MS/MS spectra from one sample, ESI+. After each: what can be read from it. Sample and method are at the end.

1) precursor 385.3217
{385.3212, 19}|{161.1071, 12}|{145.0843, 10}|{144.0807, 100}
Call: Likely formula C25H40N2O ([M+H]+, ion C25H41N2O+). Retention time: 1001 s.
Possible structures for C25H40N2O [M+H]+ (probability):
tryptamine-C15:0, CCCCCCCCCCCCCCC(=O)NCCc1c[nH]c2ccccc12, p=30%
not listed, p=70%
Assigned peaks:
m/z 144.0807 C10H10N+
m/z 161.1071 C10H13N2+
m/z 385.3212 precursor

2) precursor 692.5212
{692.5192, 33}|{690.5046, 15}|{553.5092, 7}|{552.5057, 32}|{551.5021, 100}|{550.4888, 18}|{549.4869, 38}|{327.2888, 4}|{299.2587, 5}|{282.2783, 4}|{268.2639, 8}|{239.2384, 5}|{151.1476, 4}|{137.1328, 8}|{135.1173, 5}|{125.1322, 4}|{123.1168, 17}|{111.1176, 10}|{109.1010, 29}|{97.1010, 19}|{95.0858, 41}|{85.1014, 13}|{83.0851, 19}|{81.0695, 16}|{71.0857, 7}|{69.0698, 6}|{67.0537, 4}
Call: [M+H]+ of PE 32:0, C37H74NO8P (rule-based lipid annotation). Sum composition; the individual chains are not resolved. Retention time: 985 s.
Assigned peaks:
m/z 67.0537 C5H7+
m/z 69.0698 C5H9+
m/z 71.0857 C5H11+
m/z 81.0695 C6H9+
m/z 83.0851 C6H11+
m/z 85.1014 C6H13+
m/z 95.0858 C7H11+
m/z 97.1010 C7H13+
m/z 109.1010 C8H13+
m/z 111.1176 C8H15+
m/z 123.1168 C9H15+
m/z 125.1322 C9H17+
m/z 135.1173 C10H15+
m/z 137.1328 C10H17+
m/z 151.1476 C11H19+
m/z 239.2384 C16H31O+
m/z 268.2639 C17H34NO+
m/z 282.2783 C18H36NO+
m/z 299.2587 C18H35O3+
m/z 327.2888 C20H39O3+
m/z 549.4869 C35H65O4+ (C2H10NO4P lost)
m/z 551.5021 C35H67O4+ (C2H8NO4P lost)
m/z 692.5192 precursor

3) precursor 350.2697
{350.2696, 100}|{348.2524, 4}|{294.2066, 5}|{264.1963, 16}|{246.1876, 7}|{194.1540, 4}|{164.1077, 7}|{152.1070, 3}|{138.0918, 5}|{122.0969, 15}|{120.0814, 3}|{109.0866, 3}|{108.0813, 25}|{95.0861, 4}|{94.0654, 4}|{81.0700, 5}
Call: Ion formula C21H36NO3+; adduct and structure open. Retention time: 866 s.
Assigned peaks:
m/z 81.0700 C6H9+
m/z 94.0654 C6H8N+
m/z 95.0861 C7H11+
m/z 108.0813 C7H10N+
m/z 120.0814 C8H10N+
m/z 122.0969 C8H12N+
m/z 138.0918 C8H12NO+
m/z 152.1070 C9H14NO+ (C12H22O2 lost)
m/z 164.1077 C10H14NO+ (C11H22O2 lost)
m/z 194.1540 C12H20NO+ (C9H16O2 lost)
m/z 264.1963 C16H26NO2+ (C5H10O lost)
m/z 294.2066 C17H28NO3+ (C4H8 lost)
m/z 350.2696 precursor

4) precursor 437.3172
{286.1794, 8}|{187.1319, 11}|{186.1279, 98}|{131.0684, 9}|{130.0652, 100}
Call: Ion formula C28H41N2O2+; adduct and structure open. Retention time: 1003 s.
Assigned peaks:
m/z 130.0652 C9H8N+
m/z 186.1279 C13H16N+
m/z 286.1794 C18H24NO2+ (C10H17N lost)

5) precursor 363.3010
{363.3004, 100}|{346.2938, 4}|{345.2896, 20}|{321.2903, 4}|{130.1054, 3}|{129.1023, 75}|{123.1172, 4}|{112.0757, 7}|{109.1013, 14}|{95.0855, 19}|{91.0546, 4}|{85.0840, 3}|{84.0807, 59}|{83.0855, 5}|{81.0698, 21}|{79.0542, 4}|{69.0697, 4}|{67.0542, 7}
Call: Ion formula C22H39N2O2+; adduct and structure open. Retention time: 886 s.
Assigned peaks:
m/z 67.0542 C5H7+
m/z 69.0697 C5H9+
m/z 79.0542 C6H7+
m/z 81.0698 C6H9+
m/z 83.0855 C6H11+
m/z 84.0807 C5H10N+
m/z 91.0546 C7H7+
m/z 95.0855 C7H11+
m/z 109.1013 C8H13+
m/z 112.0757 C6H10NO+
m/z 123.1172 C9H15+
m/z 129.1023 C6H13N2O+
m/z 321.2903 C20H37N2O+ (C2H2O lost)
m/z 345.2896 C22H37N2O+ (H2O lost)
m/z 363.3004 precursor

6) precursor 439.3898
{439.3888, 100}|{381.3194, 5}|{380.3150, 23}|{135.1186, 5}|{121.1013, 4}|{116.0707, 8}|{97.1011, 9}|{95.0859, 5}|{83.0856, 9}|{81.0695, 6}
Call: Ion formula C26H51N2O3+; adduct and structure open. Retention time: 842 s.
Assigned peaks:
m/z 81.0695 C6H9+
m/z 83.0856 C6H11+
m/z 95.0859 C7H11+
m/z 97.1011 C7H13+
m/z 116.0707 C5H10NO2+
m/z 121.1013 C9H13+
m/z 380.3150 C23H42NO3+ (C3H9N lost)
m/z 439.3888 precursor

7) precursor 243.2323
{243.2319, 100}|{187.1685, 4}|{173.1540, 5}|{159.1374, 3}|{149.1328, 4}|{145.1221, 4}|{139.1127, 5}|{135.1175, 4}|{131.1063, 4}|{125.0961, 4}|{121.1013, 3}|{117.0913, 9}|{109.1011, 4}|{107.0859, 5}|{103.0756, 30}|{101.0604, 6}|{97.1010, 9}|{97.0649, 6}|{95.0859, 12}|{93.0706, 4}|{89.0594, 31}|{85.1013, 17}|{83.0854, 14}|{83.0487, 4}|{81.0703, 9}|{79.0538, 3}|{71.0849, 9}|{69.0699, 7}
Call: Ion formula C15H31O2+; adduct and structure open. Retention time: 962 s.
Assigned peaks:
m/z 69.0699 C5H9+ (C10H22O2 lost)
m/z 71.0849 C5H11+ (C10H20O2 lost)
m/z 79.0538 C6H7+ (C9H24O2 lost)
m/z 81.0703 C6H9+ (C9H22O2 lost)
m/z 83.0487 C5H7O+ (C10H24O lost)
m/z 83.0854 C6H11+ (C9H20O2 lost)
m/z 85.1013 C6H13+ (C9H18O2 lost)
m/z 93.0706 C7H9+ (C8H22O2 lost)
m/z 95.0859 C7H11+ (C8H20O2 lost)
m/z 97.0649 C6H9O+ (C9H22O lost)
m/z 97.1010 C7H13+ (C8H18O2 lost)
m/z 101.0604 C5H9O2+ (C10H22 lost)
m/z 103.0756 C5H11O2+ (C10H20 lost)
m/z 107.0859 C8H11+ (C7H20O2 lost)
m/z 109.1011 C8H13+ (C7H18O2 lost)
m/z 117.0913 C6H13O2+ (C9H18 lost)
m/z 121.1013 C9H13+ (C6H18O2 lost)
m/z 125.0961 C8H13O+ (C7H18O lost)
m/z 131.1063 C7H15O2+ (C8H16 lost)
m/z 145.1221 C8H17O2+ (C7H14 lost)
m/z 159.1374 C9H19O2+ (C6H12 lost)
m/z 173.1540 C10H21O2+ (C5H10 lost)
m/z 187.1685 C11H23O2+ (C4H8 lost)
m/z 243.2319 precursor

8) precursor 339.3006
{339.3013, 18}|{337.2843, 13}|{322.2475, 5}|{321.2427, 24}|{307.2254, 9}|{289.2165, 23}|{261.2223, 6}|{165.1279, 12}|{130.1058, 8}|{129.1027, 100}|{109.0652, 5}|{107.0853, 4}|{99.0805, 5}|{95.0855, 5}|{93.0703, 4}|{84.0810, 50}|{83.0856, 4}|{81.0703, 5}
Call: Ion formula C20H39N2O2+; adduct and structure open. Retention time: 855 s.
Possible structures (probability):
N-[(3S)-2-oxoazepan-3-yl]tetradecanamide, CCCCCCCCCCCCCC(=O)NC1CCCCNC1=O as [M+H]+, p=13%
Lys-C14:0, CCCCCCCCCCCCCC(=O)NC(CCCCN)C(=O)O as [M+H-H2O]+, p=12%
not listed, p=75%
Assigned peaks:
m/z 81.0703 C6H9+
m/z 83.0856 C6H11+
m/z 84.0810 C5H10N+
m/z 93.0703 C7H9+
m/z 95.0855 C7H11+
m/z 99.0805 C6H11O+
m/z 107.0853 C8H11+
m/z 109.0652 C7H9O+
m/z 129.1027 C6H13N2O+
m/z 165.1279 C11H17O+ (C9H22N2O lost)
m/z 261.2223 C18H29O+ (C2H10N2O lost)
m/z 339.3013 precursor

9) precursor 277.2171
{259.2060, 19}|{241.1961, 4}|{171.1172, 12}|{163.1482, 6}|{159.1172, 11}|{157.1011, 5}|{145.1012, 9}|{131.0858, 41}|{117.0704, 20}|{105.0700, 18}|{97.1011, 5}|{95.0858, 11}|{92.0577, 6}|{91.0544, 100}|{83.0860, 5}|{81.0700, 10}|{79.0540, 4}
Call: Ion formula C18H29O2+; adduct and structure open. Retention time: 891 s.
Assigned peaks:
m/z 79.0540 C6H7+ (C12H22O2 lost)
m/z 81.0700 C6H9+ (C12H20O2 lost)
m/z 83.0860 C6H11+ (C12H18O2 lost)
m/z 91.0544 C7H7+ (C11H22O2 lost)
m/z 95.0858 C7H11+ (C11H18O2 lost)
m/z 97.1011 C7H13+ (C11H16O2 lost)
m/z 105.0700 C8H9+ (C10H20O2 lost)
m/z 117.0704 C9H9+ (C9H20O2 lost)
m/z 131.0858 C10H11+ (C8H18O2 lost)
m/z 145.1012 C11H13+ (C7H16O2 lost)
m/z 159.1172 C12H15+ (C6H14O2 lost)
m/z 163.1482 C12H19+ (C6H10O2 lost)
m/z 241.1961 C18H25+ (2 H2O lost)
m/z 259.2060 C18H27O+ (H2O lost)

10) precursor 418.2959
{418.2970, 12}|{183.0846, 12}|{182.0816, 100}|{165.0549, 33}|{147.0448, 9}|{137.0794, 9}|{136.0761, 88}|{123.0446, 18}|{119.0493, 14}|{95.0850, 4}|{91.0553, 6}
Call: Likely formula C25H39NO4 ([M+H]+, ion C25H40NO4+). Retention time: 841 s.
Assigned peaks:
m/z 91.0553 C7H7+
m/z 95.0850 C7H11+
m/z 119.0493 C8H7O+
m/z 123.0446 C7H7O2+
m/z 136.0761 C8H10NO+
m/z 147.0448 C9H7O2+
m/z 165.0549 C9H9O3+
m/z 182.0816 C9H12NO3+
m/z 418.2970 precursor

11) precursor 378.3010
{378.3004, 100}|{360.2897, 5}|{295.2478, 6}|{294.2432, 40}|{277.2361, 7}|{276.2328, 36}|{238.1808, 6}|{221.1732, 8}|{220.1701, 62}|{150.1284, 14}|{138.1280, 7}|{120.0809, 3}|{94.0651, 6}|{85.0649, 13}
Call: Ion formula C23H40NO3+; adduct and structure open. Retention time: 919 s.
Assigned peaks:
m/z 85.0649 C5H9O+
m/z 94.0651 C6H8N+
m/z 120.0809 C8H10N+
m/z 138.1280 C9H16N+
m/z 150.1284 C10H16N+
m/z 220.1701 C14H22NO+ (C9H18O2 lost)
m/z 238.1808 C14H24NO2+ (C9H16O lost)
m/z 276.2328 C18H30NO+ (C5H10O2 lost)
m/z 294.2432 C18H32NO2+ (C5H8O lost)
m/z 360.2897 C23H38NO2+ (H2O lost)
m/z 378.3004 precursor

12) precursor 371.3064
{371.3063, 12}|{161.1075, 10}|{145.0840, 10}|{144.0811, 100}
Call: Putatively tryptamine-C14:0 (C24H38N2O, [M+H]+): CCCCCCCCCCCCCC(=O)NCCc1c[nH]c2ccccc12 Branching and double-bond position are not determined by this spectrum. Retention time: 965 s.
Assigned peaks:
m/z 144.0811 C10H10N+
m/z 161.1075 C10H13N2+
m/z 371.3063 precursor

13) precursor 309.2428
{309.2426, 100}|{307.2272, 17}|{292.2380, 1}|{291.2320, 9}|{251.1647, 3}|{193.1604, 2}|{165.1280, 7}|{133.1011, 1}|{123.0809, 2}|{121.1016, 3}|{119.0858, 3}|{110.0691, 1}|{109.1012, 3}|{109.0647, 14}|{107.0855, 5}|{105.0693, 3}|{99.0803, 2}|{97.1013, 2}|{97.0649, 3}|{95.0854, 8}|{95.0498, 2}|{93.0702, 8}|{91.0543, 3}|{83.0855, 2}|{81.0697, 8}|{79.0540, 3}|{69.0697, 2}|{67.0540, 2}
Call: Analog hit: FA 18:3;O2 | [M+H-H2O]+ | delta +16.0313 | +CH4. That gives C19H33O3+. The link is tentative. Retention time: 946 s.
Assigned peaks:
m/z 67.0540 C5H7+
m/z 69.0697 C5H9+
m/z 79.0540 C6H7+
m/z 81.0697 C6H9+
m/z 83.0855 C6H11+
m/z 91.0543 C7H7+
m/z 93.0702 C7H9+
m/z 95.0498 C6H7O+
m/z 95.0854 C7H11+
m/z 97.0649 C6H9O+
m/z 97.1013 C7H13+
m/z 99.0803 C6H11O+
m/z 105.0693 C8H9+
m/z 107.0855 C8H11+
m/z 109.0647 C7H9O+
m/z 109.1012 C8H13+
m/z 119.0858 C9H11+ (C10H22O3 lost)
m/z 121.1016 C9H13+ (C10H20O3 lost)
m/z 123.0809 C8H11O+ (C11H22O2 lost)
m/z 133.1011 C10H13+ (C9H20O3 lost)
m/z 165.1280 C11H17O+ (C8H16O2 lost)
m/z 291.2320 C19H31O2+ (H2O lost)
m/z 309.2426 precursor

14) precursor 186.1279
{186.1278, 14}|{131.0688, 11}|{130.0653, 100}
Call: Ion formula C13H16N+; adduct and structure open. Retention time: 1025 s.
Assigned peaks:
m/z 130.0653 C9H8N+ (C4H8 lost)
m/z 186.1278 precursor

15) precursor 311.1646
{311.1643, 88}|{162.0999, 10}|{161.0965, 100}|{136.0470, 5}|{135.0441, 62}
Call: Neutral formula C20H22O3 ([M+H]+); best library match Avobenzone, SMILES COc1ccc(C(=O)CC(=O)c2ccc(C(C)(C)C)cc2)cc1. Regioisomers cannot be ruled out by MS2. Retention time: 938 s.
Assigned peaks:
m/z 135.0441 C8H7O2+ methylenedioxybenzyl or methoxybenzoyl
m/z 161.0965 C11H13O+ from *C(=O)c1ccc(C(C)(C)C)cc1
m/z 311.1643 precursor

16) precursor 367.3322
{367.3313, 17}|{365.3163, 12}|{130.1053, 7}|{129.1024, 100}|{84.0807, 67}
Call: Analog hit: Lys-C16:0 | CCCCCCCCCCCCCCCC(=O)NC(CCCCN)C(=O)O | [M+H]+ | delta -18.0106 | -H2O. That gives C22H43N2O2+. Treat the relationship as a lead only. Retention time: 957 s.
Assigned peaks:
m/z 84.0807 C5H10N+
m/z 129.1024 C6H13N2O+
m/z 367.3313 precursor

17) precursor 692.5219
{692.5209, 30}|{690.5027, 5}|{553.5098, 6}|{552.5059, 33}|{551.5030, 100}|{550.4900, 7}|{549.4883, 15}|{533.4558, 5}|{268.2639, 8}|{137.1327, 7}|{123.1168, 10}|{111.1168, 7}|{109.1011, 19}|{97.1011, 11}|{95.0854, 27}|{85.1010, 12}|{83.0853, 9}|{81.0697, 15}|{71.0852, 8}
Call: phosphatidylethanolamine; PE 32:0; C37H74NO8P; [M+H]+. Sum composition; the individual chains are not resolved. Retention time: 1029 s.
Assigned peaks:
m/z 71.0852 C5H11+
m/z 81.0697 C6H9+
m/z 83.0853 C6H11+
m/z 85.1010 C6H13+
m/z 95.0854 C7H11+
m/z 97.1011 C7H13+
m/z 109.1011 C8H13+
m/z 111.1168 C8H15+
m/z 123.1168 C9H15+
m/z 137.1327 C10H17+
m/z 268.2639 C17H34NO+
m/z 533.4558 C34H61O4+ (C3H14NO4P lost)
m/z 549.4883 C35H65O4+ (C2H10NO4P lost)
m/z 551.5030 C35H67O4+ (C2H8NO4P lost)
m/z 692.5209 precursor

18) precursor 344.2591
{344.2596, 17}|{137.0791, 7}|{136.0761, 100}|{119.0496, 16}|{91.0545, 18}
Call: Ion formula C22H34NO2+; adduct and structure open. Retention time: 862 s.
Assigned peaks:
m/z 91.0545 C7H7+
m/z 119.0496 C8H7O+
m/z 136.0761 C8H10NO+
m/z 344.2596 precursor

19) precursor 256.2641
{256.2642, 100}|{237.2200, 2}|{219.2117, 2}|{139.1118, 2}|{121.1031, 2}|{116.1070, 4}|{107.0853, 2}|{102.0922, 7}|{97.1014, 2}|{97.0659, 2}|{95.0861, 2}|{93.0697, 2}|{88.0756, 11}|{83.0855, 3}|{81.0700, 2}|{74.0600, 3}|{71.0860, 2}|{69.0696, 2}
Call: Level 3: C16H33NO | [M+H]+ | Palmitamide or isomer | CCCCCCCCCCCCCCCC(N)=O In shorthand, FA 16:0 amide. Chain, branch and double-bond positions are not determined. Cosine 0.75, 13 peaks. Retention time: 929 s.
Assigned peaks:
m/z 69.0696 C5H9+ (C11H25NO lost)
m/z 71.0860 C5H11+ (C11H23NO lost)
m/z 74.0600 C3H8NO+ (C13H26 lost)
m/z 81.0700 C6H9+ (C10H25NO lost)
m/z 83.0855 C6H11+ (C10H23NO lost)
m/z 88.0756 C4H10NO+ (C12H24 lost)
m/z 93.0697 C7H9+ (C9H25NO lost)
m/z 95.0861 C7H11+ (C9H23NO lost)
m/z 97.1014 C7H13+ (C9H21NO lost)
m/z 102.0922 C5H12NO+ (C11H22 lost)
m/z 107.0853 C8H11+ (C8H23NO lost)
m/z 116.1070 C6H14NO+ (C10H20 lost)
m/z 256.2642 precursor

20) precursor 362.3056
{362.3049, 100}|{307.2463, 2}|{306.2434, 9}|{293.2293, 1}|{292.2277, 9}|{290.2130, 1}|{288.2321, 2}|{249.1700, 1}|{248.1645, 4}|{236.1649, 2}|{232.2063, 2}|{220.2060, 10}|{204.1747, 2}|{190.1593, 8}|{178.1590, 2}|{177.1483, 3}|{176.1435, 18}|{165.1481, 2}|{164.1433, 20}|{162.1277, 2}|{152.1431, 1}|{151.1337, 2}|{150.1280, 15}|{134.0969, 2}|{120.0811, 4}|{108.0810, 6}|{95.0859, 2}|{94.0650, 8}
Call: Ion formula C23H40NO2+; adduct and structure open. Retention time: 1014 s.
Assigned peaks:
m/z 94.0650 C6H8N+
m/z 95.0859 C7H11+
m/z 108.0810 C7H10N+
m/z 120.0811 C8H10N+
m/z 134.0969 C9H12N+
m/z 150.1280 C10H16N+
m/z 152.1431 C10H18N+
m/z 162.1277 C11H16N+
m/z 164.1433 C11H18N+ (C12H22O2 lost)
m/z 176.1435 C12H18N+ (C11H22O2 lost)
m/z 178.1590 C12H20N+ (C11H20O2 lost)
m/z 190.1593 C13H20N+ (C10H20O2 lost)
m/z 204.1747 C14H22N+ (C9H18O2 lost)
m/z 220.2060 C15H26N+ (C8H14O2 lost)
m/z 232.2063 C16H26N+ (C7H14O2 lost)
m/z 236.1649 C14H22NO2+ (C9H18 lost)
m/z 248.1645 C15H22NO2+ (C8H18 lost)
m/z 288.2321 C19H30NO+ (C4H10O lost)
m/z 290.2130 C18H28NO2+ (C5H12 lost)
m/z 292.2277 C18H30NO2+ (C5H10 lost)
m/z 306.2434 C19H32NO2+ (C4H8 lost)
m/z 362.3049 precursor

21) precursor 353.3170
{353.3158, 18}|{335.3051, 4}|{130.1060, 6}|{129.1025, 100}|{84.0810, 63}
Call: Ion formula C21H41N2O2+; adduct and structure open. Class: Carboxylic acids and derivatives. Retention time: 910 s.
Possible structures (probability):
CCCCCCCCCCCCCCC(=O)NC1CCCCNC1=O as [M+H]+ (in silico), p=12%
6-amino-2-(pentadecanoylamino)hexanoic acid, CCCCCCCCCCCCCCC(=O)NC(CCCCN)C(=O)O as [M+H-H2O]+ (in silico), p=5%
not listed, p=83%
Assigned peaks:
m/z 84.0810 C5H10N+
m/z 129.1025 C6H13N2O+
m/z 335.3051 C21H39N2O+ (H2O lost)
m/z 353.3158 precursor

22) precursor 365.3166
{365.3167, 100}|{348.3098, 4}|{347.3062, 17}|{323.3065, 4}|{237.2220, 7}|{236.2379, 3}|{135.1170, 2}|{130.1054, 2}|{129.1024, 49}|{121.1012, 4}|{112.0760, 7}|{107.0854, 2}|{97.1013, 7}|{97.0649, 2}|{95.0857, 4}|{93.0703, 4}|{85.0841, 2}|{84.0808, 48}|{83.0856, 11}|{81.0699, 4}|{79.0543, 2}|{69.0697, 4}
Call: Ion formula C22H41N2O2+; adduct and structure open. Retention time: 950 s.
Assigned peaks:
m/z 69.0697 C5H9+
m/z 79.0543 C6H7+
m/z 81.0699 C6H9+
m/z 83.0856 C6H11+
m/z 84.0808 C5H10N+
m/z 93.0703 C7H9+
m/z 95.0857 C7H11+
m/z 97.0649 C6H9O+
m/z 97.1013 C7H13+
m/z 107.0854 C8H11+
m/z 112.0760 C6H10NO+
m/z 121.1012 C9H13+
m/z 129.1024 C6H13N2O+
m/z 135.1170 C10H15+
m/z 236.2379 C16H30N+ (C6H11NO2 lost)
m/z 237.2220 C16H29O+ (C6H12N2O lost)
m/z 323.3065 C20H39N2O+ (C2H2O lost)
m/z 347.3062 C22H39N2O+ (H2O lost)
m/z 365.3167 precursor

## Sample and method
Organism or sample type: Vibrio coralliilyticus
Acquired on: impact II
Study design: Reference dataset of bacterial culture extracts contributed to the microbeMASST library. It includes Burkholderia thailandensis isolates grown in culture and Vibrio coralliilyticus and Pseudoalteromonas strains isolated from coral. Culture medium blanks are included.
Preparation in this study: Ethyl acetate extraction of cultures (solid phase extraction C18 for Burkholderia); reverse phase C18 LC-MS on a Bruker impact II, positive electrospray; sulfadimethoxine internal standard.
Extract: dried (lyophilized) material
Material: bacterial culture from coral isolate
Tags: microbeMAAST, Burkholderia, Virbrio
